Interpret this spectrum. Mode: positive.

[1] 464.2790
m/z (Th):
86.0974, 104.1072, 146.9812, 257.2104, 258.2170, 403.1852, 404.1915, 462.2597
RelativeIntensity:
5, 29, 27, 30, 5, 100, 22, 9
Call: Not annotated. Observed at 5.8 min.

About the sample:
Source given for the study: food metagenome
Acquired on: maXis
Material: food and beverage
Method: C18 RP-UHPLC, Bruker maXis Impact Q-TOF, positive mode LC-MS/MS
Extract: ethanol
Title: Global Foodomics dataset 3500
Keywords: food
Repository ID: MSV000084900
